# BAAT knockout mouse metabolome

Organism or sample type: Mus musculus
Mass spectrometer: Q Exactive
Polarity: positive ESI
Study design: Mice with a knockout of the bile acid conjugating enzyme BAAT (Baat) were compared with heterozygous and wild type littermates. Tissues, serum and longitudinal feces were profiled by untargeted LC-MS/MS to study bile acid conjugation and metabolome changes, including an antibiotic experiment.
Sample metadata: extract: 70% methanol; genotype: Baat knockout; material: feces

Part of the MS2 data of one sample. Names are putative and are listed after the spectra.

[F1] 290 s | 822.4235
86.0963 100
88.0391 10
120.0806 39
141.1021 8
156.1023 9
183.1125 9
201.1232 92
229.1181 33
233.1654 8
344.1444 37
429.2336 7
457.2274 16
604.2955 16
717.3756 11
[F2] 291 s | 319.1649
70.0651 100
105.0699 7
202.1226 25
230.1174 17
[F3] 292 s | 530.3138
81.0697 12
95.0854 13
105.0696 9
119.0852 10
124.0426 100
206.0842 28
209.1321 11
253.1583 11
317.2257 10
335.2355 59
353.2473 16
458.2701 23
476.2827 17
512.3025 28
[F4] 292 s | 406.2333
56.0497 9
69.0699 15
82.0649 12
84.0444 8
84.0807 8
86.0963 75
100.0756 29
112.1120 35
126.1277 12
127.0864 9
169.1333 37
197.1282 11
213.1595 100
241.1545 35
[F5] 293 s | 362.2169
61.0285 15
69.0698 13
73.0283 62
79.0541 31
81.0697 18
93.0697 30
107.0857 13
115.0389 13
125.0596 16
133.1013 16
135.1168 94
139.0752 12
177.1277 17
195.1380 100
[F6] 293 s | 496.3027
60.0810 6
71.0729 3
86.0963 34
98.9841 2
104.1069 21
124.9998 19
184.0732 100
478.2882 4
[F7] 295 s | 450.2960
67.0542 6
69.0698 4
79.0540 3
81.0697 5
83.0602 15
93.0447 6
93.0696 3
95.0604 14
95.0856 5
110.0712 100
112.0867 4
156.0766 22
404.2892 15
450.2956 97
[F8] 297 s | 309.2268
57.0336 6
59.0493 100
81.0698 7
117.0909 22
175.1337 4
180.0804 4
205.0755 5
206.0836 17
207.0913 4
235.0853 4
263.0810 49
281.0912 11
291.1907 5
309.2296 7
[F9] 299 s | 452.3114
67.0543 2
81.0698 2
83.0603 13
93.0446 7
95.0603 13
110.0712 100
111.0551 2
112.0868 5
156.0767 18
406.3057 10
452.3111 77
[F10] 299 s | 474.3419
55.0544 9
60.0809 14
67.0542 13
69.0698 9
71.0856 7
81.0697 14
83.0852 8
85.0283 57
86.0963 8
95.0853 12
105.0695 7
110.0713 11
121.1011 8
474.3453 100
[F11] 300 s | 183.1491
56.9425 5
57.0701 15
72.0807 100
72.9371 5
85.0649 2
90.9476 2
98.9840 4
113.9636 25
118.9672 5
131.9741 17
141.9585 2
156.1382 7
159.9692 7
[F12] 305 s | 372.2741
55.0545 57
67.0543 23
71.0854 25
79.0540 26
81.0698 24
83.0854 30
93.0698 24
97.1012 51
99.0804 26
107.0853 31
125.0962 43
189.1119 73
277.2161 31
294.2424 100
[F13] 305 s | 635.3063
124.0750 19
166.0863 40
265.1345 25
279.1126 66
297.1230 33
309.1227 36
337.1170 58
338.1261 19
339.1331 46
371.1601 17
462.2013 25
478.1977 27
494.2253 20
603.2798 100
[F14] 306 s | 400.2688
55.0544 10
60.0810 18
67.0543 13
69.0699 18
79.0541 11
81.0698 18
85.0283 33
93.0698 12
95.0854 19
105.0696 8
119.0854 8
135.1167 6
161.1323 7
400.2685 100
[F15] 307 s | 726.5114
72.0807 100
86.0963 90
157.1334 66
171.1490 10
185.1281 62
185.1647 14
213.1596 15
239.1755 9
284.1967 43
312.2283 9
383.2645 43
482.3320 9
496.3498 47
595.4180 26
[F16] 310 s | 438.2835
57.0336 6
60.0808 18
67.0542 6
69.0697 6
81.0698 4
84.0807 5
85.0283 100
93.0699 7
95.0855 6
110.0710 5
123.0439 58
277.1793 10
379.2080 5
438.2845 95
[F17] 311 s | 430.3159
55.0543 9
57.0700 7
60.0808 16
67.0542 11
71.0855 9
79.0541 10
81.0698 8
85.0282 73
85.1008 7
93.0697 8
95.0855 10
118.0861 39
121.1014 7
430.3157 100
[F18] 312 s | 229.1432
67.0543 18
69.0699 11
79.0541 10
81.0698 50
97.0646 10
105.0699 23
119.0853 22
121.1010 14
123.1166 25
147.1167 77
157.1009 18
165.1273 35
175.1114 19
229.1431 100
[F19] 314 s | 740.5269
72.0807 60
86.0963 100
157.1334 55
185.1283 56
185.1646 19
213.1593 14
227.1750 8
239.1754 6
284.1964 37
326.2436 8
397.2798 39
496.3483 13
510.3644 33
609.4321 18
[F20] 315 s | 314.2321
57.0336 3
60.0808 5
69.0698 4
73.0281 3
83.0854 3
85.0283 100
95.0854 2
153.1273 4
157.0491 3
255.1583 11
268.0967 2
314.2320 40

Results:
F1 (822.4235): Likely formula C38H59N7O13 ([M+H]+, ion C38H60N7O13+).
Peaks:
  86.0963: C5H12N+
  88.0391: C3H6NO2+
  120.0806: C8H10N+
  141.1021: C7H13N2O+
  156.1023: C8H14NO2+
  183.1125: C9H15N2O2+
  201.1232: C9H17N2O3+
  229.1181: C10H17N2O4+
  233.1654: C14H21N2O+
  344.1444: C14H22N3O7+
F2 (319.1649): Likely formula C17H22N2O4 ([M+H]+, ion C17H23N2O4+). Class: Carboxylic acids and derivatives. (p = 0.97).
Chance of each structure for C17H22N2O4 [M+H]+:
  CC(NC(=O)CCc1ccccc1)C(=O)N1CCCC1C(=O)O (30%)
  CC(NC(=O)C1CCCN1C(=O)CCc1ccccc1)C(=O)O (in silico) (16%)
  something else (54%)
Peaks:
  70.0651: C4H8N+
  105.0699: C8H9+
  202.1226: C13H16NO+
  230.1174: C14H16NO2+ (loss of C3H7NO2)
F3 (530.3138): Likely formula C27H47NO7S ([M+H]+, ion C27H48NO7S+).
Peaks:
  81.0697: C6H9+
  95.0854: C7H11+
  105.0696: C8H9+
  119.0852: C9H11+
  124.0426: C3H10NO2S+
  206.0842: C8H16NO3S+
  209.1321: C16H17+
  253.1583: C18H21O+
  317.2257: C24H29+
  335.2355: C24H31O+
  353.2473: C24H33O2+
  458.2701: C24H42O6S+•
  476.2827: C27H42NO4S+ (loss of 3 H2O)
  512.3025: C27H46NO6S+ (loss of H2O)
F4 (406.2333): Likely formula C21H31N3O5 ([M+H]+, ion C21H32N3O5+).
Peaks:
  56.0497: C3H6N+
  69.0699: C5H9+
  82.0649: C5H8N+
  84.0444: C4H6NO+
  84.0807: C5H10N+
  86.0963: C5H12N+
  100.0756: C5H10NO+
  112.1120: C7H14N+
  126.1277: C8H16N+
  127.0864: C6H11N2O+
  169.1333: C9H17N2O+
  197.1282: C10H17N2O2+
  213.1595: C11H21N2O2+
  241.1545: C12H21N2O3+
F5 (362.2169): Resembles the [M+NH4]+ spectrum of 2-[2-[(Z)-pent-2-enyl]-3-[3,4,5-trihydroxy-6-(hydroxymethyl)oxan-2-yl]oxycyclopentyl]acetic acid (CCC=CCC1C(CC(=O)O)CCC1OC1OC(CO)C(O)C(O)C1O, m/z 392.2279); the precursor differs by -CH2O. Ion C17H32NO7+, neutral C17H28O7. The link is tentative.
Peaks:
  61.0285: C2H5O2+
  69.0698: C5H9+
  73.0283: C3H5O2+
  79.0541: C6H7+
  81.0697: C6H9+
  93.0697: C7H9+
  107.0857: C8H11+
  115.0389: C5H7O3+
  125.0596: C7H9O2+
  133.1013: C10H13+
  135.1168: C10H15+
  139.0752: C8H11O2+
  177.1277: C12H17O+
  195.1380: C12H19O2+
F6 (496.3027): Lipid PC 15:0 (C23H46NO8P, [M+H]+); chains and positions are not fixed. (p = 0.95).
Peaks:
  60.0810: C3H10N+
  86.0963: C5H12N+
  104.1069: C5H14NO+
  124.9998: C2H6O4P+
  184.0732: C5H15NO4P+
F7 (450.2960): Likely formula C24H39N3O5 ([M+H]+, ion C24H40N3O5+). (p = 0.78).
Peaks:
  67.0542: C5H7+
  81.0697: C6H9+
  83.0602: C4H7N2+
  93.0447: C5H5N2+
  95.0604: C5H7N2+
  95.0856: C7H11+
  110.0712: C5H8N3+
  112.0867: C5H10N3+
  156.0766: C6H10N3O2+
  404.2892: C23H38N3O3+ (loss of CH2O2)
  450.2956: C24H40N3O5+ precursor
F8 (309.2268): Likely formula C15H32O6 ([M+H]+, ion C15H33O6+). Class: Organooxygen compounds. (p = 0.98).
Chance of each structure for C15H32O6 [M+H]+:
  PPG (5), CC(O)COC(C)COC(C)COC(C)COC(C)CO (11%)
  OCCCOCCCOCCCOCCCOCCCO (5%)
  something else (84%)
Peaks:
  57.0336: C3H5O+
  59.0493: C3H7O+
  81.0698: C6H9+
  117.0909: C6H13O2+
  175.1337: C9H19O3+
  309.2296: C15H33O6+ precursor
F9 (452.3114): Likely formula C24H41N3O5 ([M+H]+, ion C24H42N3O5+).
Chance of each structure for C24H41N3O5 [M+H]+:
  O=C(O)CCCCCCCCCCCCCCCCC(=O)NC(Cc1cnc[nH]1)C(=O)O (in silico) (9%)
  O=C(CCCCCCCC1OC1CCCCCCCCO)NC(Cc1cnc[nH]1)C(=O)O (in silico) (5%)
  something else (86%)
Peaks:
  83.0603: C4H7N2+
  93.0446: C5H5N2+
  95.0603: C5H7N2+
  110.0712: C5H8N3+
  112.0868: C5H10N3+
  156.0767: C6H10N3O2+
  406.3057: C23H40N3O3+ (loss of CH2O2)
  452.3111: C24H42N3O5+ precursor
F10 (474.3419): No annotation.
F11 (183.1491): Likely formula C10H18N2O ([M+H]+, ion C10H19N2O+). (p = 0.97).
Peaks:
  57.0701: C4H9+
  72.0807: C4H10N+
  156.1382: C9H18NO+ (loss of HCN)
F12 (372.2741): Ion formula C20H38NO5+; adduct and structure open.
Peaks:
  55.0545: C4H7+
  67.0543: C5H7+
  71.0854: C5H11+
  79.0540: C6H7+
  81.0698: C6H9+
  83.0854: C6H11+
  93.0698: C7H9+
  97.1012: C7H13+
  99.0804: C6H11O+
  107.0853: C8H11+
  125.0962: C8H13O+
  189.1119: C9H17O4+
  277.2161: C18H29O2+ (loss of C2H9NO3)
  294.2424: C18H32NO2+ (loss of C2H6O3)
F13 (635.3063): Likely formula C34H42N4O8 ([M+H]+, ion C34H43N4O8+). (p = 0.94).
Chance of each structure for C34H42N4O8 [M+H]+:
  CCC1=C(C)C(=O)NC1Cc1[nH]c2c(c1C)C(=O)C(C(=O)OC)C2c1[nH]c(CC2NC(=O)C(CCO)=C2C)c(C)c1CCC(=O)O (in silico) (7%)
  C=CC1=C(C)C(Cc2[nH]c(C3c4[nH]c(CC5NC(=O)C(C)C5CCO)c(C)c4C(=O)C3C(=O)OC)c(CCC(=O)O)c2C)NC1=O (in silico) (3%)
  something else (90%)
Peaks:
  124.0750: C7H10NO+
  166.0863: C9H12NO2+
  279.1126: C17H15N2O2+
  297.1230: C17H17N2O3+
  309.1227: C18H17N2O3+
  337.1170: C19H17N2O4+
  338.1261: C19H18N2O4+•
  339.1331: C19H19N2O4+
  371.1601: C20H23N2O5+
  462.2013: C26H28N3O5+
  478.1977: C26H28N3O6+
  603.2798: C33H39N4O7+ (loss of CH4O)
F14 (400.2688): [M+H]+ of CAR 14:2;O2, C21H37NO6 (rule-based lipid annotation).
Peaks:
  55.0544: C4H7+
  60.0810: C3H10N+
  67.0543: C5H7+
  69.0699: C5H9+
  79.0541: C6H7+
  81.0698: C6H9+
  85.0283: C4H5O2+
  93.0698: C7H9+
  95.0854: C7H11+
  105.0696: C8H9+
  119.0854: C9H11+
  135.1167: C10H15+
  161.1323: C12H17+
  400.2685: C21H38NO6+ precursor
F15 (726.5114): Likely formula C36H67N7O8 ([M+H]+, ion C36H68N7O8+). (p = 0.98).
Peaks:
  72.0807: C4H10N+
  86.0963: C5H12N+
  157.1334: C8H17N2O+
  171.1490: C9H19N2O+
  185.1281: C9H17N2O2+
  185.1647: C10H21N2O+
  213.1596: C11H21N2O2+
  239.1755: C13H23N2O2+
  284.1967: C14H26N3O3+
  312.2283: C16H30N3O3+
  482.3320: C24H44N5O5+
  496.3498: C25H46N5O5+
F16 (438.2835): Lipid: CAR 17:4;O2 (C24H39NO6, [M+H]+). The places of the oxygens and of any double bond are not determined.
Peaks:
  57.0336: C3H5O+
  60.0808: C3H10N+
  67.0542: C5H7+
  69.0697: C5H9+
  81.0698: C6H9+
  84.0807: C5H10N+
  85.0283: C4H5O2+
  93.0699: C7H9+
  95.0855: C7H11+
  123.0439: C7H7O2+
  277.1793: C17H25O3+
  438.2845: C24H40NO6+ precursor
F17 (430.3159): CAR 16:1;O2, C23H43NO6, [M+H]+; acylcarnitine by its class-specific fragments.
Peaks:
  55.0543: C4H7+
  57.0700: C4H9+
  60.0808: C3H10N+
  67.0542: C5H7+
  71.0855: C5H11+
  79.0541: C6H7+
  81.0698: C6H9+
  85.0282: C4H5O2+
  85.1008: C6H13+
  93.0697: C7H9+
  95.0855: C7H11+
  118.0861: C5H12NO2+
  121.1014: C9H13+
  430.3157: C23H44NO6+ precursor
F18 (229.1432): [M+H]+ of FA 12:2;O2, C12H20O4; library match, given at the level the spectrum supports. Only the carbons, unsaturation and extra oxygens of the chain are known.
Peaks:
  67.0543: C5H7+
  69.0699: C5H9+
  79.0541: C6H7+
  81.0698: C6H9+
  97.0646: C6H9O+
  105.0699: C8H9+
  119.0853: C9H11+
  121.1010: C9H13+
  123.1166: C9H15+
  147.1167: C11H15+ (loss of CH6O4)
  157.1009: C12H13+ (loss of H8O4)
  165.1273: C11H17O+ (loss of CH2O2 + H2O)
  175.1114: C12H15O+ (loss of 3 H2O)
  229.1431: C12H21O4+ precursor
F19 (740.5269): Likely formula C37H69N7O8 ([M+H]+, ion C37H70N7O8+).
Peaks:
  72.0807: C4H10N+
  86.0963: C5H12N+
  157.1334: C8H17N2O+
  185.1283: C9H17N2O2+
  185.1646: C10H21N2O+
  213.1593: C11H21N2O2+
  227.1750: C12H23N2O2+
  239.1754: C13H23N2O2+
  284.1964: C14H26N3O3+
  326.2436: C17H32N3O3+
  496.3483: C25H46N5O5+
  510.3644: C26H48N5O5+
  609.4321: C31H57N6O6+
F20 (314.2321): Lipid: CAR 10:1 (C17H31NO4, [M+H]+).
Peaks:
  60.0808: C3H10N+
  69.0698: C5H9+
  85.0283: C4H5O2+
  153.1273: C10H17O+
  255.1583: C14H23O4+ (loss of C3H9N)
  314.2320: C17H32NO4+ precursor
